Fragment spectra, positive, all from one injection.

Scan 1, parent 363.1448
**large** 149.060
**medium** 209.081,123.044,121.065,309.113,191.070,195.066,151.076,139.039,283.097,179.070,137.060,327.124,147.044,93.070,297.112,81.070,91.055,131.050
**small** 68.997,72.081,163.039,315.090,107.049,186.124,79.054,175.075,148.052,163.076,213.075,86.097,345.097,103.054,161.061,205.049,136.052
C19H23O7+; most likely C19H22O7 as [M+H]+. No structure assigned. Confidence 0.91. It comes off at 197 s.
Peaks:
  68.997 = C3HO2+
  79.054 = C6H7+
  81.070 = C6H9+
  91.055 = C7H7+
  93.070 = C7H9+
  107.049 = C7H7O+
  121.065 = C8H9O+
  123.044 = C7H7O2+
  131.050 = C9H7O+
  137.060 = C8H9O2+
  139.039 = C7H7O3+
  147.044 = C9H7O2+
  149.060 = C9H9O2+
  151.076 = C9H11O2+
  163.039 = C9H7O3+
  175.075 = C11H11O2+
  179.070 = C10H11O3+
  191.070 = C11H11O3+
  195.066 = C10H11O4+
  209.081 = C11H13O4+
  283.097 = C17H15O4+ (loss of C2H8O3)
  297.112 = C18H17O4+ (loss of CH6O3)
  309.113 = C19H17O4+ (loss of 3 H2O)
  327.124 = C19H19O5+ (loss of 2 H2O)

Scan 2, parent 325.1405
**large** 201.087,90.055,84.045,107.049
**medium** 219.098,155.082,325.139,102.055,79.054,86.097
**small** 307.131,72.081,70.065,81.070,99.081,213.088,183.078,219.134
C15H21N2O6+; most likely C15H20N2O6 as [M+H]+. No structure assigned. Class: Carboxylic acids and derivatives. Confidence 0.97. It comes off at 199 s.
Peaks:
  70.065 = C4H8N+
  72.081 = C4H10N+
  79.054 = C6H7+
  81.070 = C6H9+
  84.045 = C4H6NO+
  86.097 = C5H12N+
  90.055 = C3H8NO2+
  102.055 = C4H8NO2+
  107.049 = C7H7O+
  155.082 = C7H11N2O2+
  201.087 = C8H13N2O4+
  219.098 = C8H15N2O5+
  325.139 = C15H21N2O6+ precursor

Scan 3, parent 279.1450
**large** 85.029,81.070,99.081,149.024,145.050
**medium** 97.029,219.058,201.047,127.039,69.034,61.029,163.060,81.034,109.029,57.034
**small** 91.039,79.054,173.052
C12H23O7+; most likely C12H22O7 as [M+H]+. No structure assigned. Class: Organooxygen compounds. Confidence 0.99. It comes off at 200 s.
Structure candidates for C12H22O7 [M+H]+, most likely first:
  14% OCC1OC(OC2CCC(O)CC2)C(O)C(O)C1O
  9% OCC1OC(OC2CCCCC2O)C(O)C(O)C1O (in silico)
  77% other
Peaks:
  57.034 = C3H5O+
  61.029 = C2H5O2+
  69.034 = C4H5O+
  81.034 = C5H5O+
  81.070 = C6H9+
  85.029 = C4H5O2+
  91.039 = C3H7O3+
  97.029 = C5H5O2+
  99.081 = C6H11O+
  109.029 = C6H5O2+
  127.039 = C6H7O3+
  145.050 = C6H9O4+
  149.024 = C8H5O3+
  163.060 = C6H11O5+

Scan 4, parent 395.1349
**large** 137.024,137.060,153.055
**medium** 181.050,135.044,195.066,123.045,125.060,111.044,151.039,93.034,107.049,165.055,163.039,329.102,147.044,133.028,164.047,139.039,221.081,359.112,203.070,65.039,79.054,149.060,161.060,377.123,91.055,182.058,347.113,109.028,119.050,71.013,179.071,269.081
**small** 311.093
The ion is C19H23O9+. Confidence 0.99. It comes off at 202 s.
Peaks:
  65.039 = C5H5+
  71.013 = C3H3O2+
  79.054 = C6H7+
  91.055 = C7H7+
  93.034 = C6H5O+
  107.049 = C7H7O+
  109.028 = C6H5O2+
  111.044 = C6H7O2+
  119.050 = C8H7O+
  123.045 = C7H7O2+
  125.060 = C7H9O2+
  133.028 = C8H5O2+
  135.044 = C8H7O2+
  137.024 = C7H5O3+
  137.060 = C8H9O2+
  139.039 = C7H7O3+
  147.044 = C9H7O2+
  149.060 = C9H9O2+
  151.039 = C8H7O3+
  153.055 = C8H9O3+
  161.060 = C10H9O2+
  163.039 = C9H7O3+
  165.055 = C9H9O3+
  179.071 = C10H11O3+
  181.050 = C9H9O4+
  195.066 = C10H11O4+
  203.070 = C12H11O3+
  221.081 = C12H13O4+
  269.081 = C16H13O4+
  311.093 = C18H15O5+ (loss of CH8O4)
  329.102 = C18H17O6+ (loss of CH6O3)
  347.113 = C18H19O7+ (loss of CH4O2)
  377.123 = C19H21O8+ (loss of H2O)

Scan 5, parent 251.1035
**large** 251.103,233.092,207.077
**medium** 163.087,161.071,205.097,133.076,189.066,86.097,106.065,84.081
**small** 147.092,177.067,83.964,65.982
The ion is C12H15N2O4+. Confidence 1.00. It comes off at 202 s.
Peaks:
  84.081 = C5H10N+
  106.065 = C7H8N+
  133.076 = C8H9N2+
  147.092 = C9H11N2+
  161.071 = C9H9N2O+ (loss of C3H6O3)
  163.087 = C9H11N2O+ (loss of C3H4O3)
  177.067 = C9H9N2O2+ (loss of C3H6O2)
  189.066 = C10H9N2O2+ (loss of C2H6O2)
  205.097 = C11H13N2O2+ (loss of CH2O2)
  207.077 = C10H11N2O3+ (loss of C2H4O)
  233.092 = C12H13N2O3+ (loss of H2O)
  251.103 = C12H15N2O4+ precursor

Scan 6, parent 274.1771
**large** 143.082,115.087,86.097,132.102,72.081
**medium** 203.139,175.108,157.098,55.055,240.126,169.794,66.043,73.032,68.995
C12H24N3O4+; most likely C12H23N3O4 as [M+H]+. No structure assigned. Confidence 0.98. It comes off at 202 s.
Structure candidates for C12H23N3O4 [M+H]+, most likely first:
  19% Ala-Ala-Leu, CC(C)CC(NC(=O)C(C)NC(=O)C(C)N)C(=O)O
  14% Ala-Ala-Ile, CCC(C)C(NC(=O)C(C)NC(=O)C(C)N)C(=O)O
  67% other
Peaks:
  55.055 = C4H7+
  72.081 = C4H10N+
  86.097 = C5H12N+
  115.087 = C5H11N2O+
  132.102 = C6H14NO2+
  143.082 = C6H11N2O2+
  157.098 = C7H13N2O2+
  175.108 = C7H15N2O3+ (loss of C5H9NO)
  203.139 = C9H19N2O3+ (loss of C3H5NO)

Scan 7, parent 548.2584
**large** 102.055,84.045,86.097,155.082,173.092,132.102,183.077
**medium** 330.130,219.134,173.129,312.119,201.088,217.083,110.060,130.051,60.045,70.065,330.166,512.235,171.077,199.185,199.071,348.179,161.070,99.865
C22H38N5O11+; most likely C22H37N5O11 as [M+H]+. No structure assigned. Class: Polypeptides. Confidence 0.98. It comes off at 203 s.
Structure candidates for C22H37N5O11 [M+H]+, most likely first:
  15% CC(C)CC(NC(=O)C(CO)NC(=O)C(CCC(=O)O)NC(=O)C(C)NC(=O)C(N)CCC(=O)O)C(=O)O (in silico)
  85% other
Peaks:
  60.045 = C2H6NO+
  70.065 = C4H8N+
  84.045 = C4H6NO+
  86.097 = C5H12N+
  102.055 = C4H8NO2+
  110.060 = C6H8NO+
  130.051 = C5H8NO3+
  132.102 = C6H14NO2+
  155.082 = C7H11N2O2+
  171.077 = C7H11N2O3+
  173.092 = C7H13N2O3+
  173.129 = C8H17N2O2+
  183.077 = C8H11N2O3+
  199.071 = C8H11N2O4+
  201.088 = C8H13N2O4+
  217.083 = C8H13N2O5+
  219.134 = C9H19N2O4+
  312.119 = C13H18N3O6+
  330.130 = C13H20N3O7+
  330.166 = C14H24N3O6+
  512.235 = C22H34N5O9+ (loss of 2 H2O)

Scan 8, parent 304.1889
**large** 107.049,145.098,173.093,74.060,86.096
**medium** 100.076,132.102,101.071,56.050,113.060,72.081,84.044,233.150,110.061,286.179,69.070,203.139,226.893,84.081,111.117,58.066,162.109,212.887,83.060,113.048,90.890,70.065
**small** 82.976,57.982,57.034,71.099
C13H26N3O5+; most likely C13H25N3O5 as [M+H]+. No structure assigned. Confidence 0.94. It comes off at 203 s.
Peaks:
  56.050 = C3H6N+
  57.034 = C3H5O+
  58.066 = C3H8N+
  69.070 = C5H9+
  70.065 = C4H8N+
  72.081 = C4H10N+
  74.060 = C3H8NO+
  83.060 = C4H7N2+
  84.044 = C4H6NO+
  84.081 = C5H10N+
  86.096 = C5H12N+
  100.076 = C5H10NO+
  101.071 = C4H9N2O+
  107.049 = C7H7O+
  110.061 = C6H8NO+
  111.117 = C8H15+
  113.060 = C6H9O2+
  132.102 = C6H14NO2+
  145.098 = C6H13N2O2+
  173.093 = C7H13N2O3+
  203.139 = C9H19N2O3+
  233.150 = C10H21N2O4+ (loss of C3H5NO)

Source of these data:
Sample origin: Mus musculus
Acquired on: Q Exactive
Dataset: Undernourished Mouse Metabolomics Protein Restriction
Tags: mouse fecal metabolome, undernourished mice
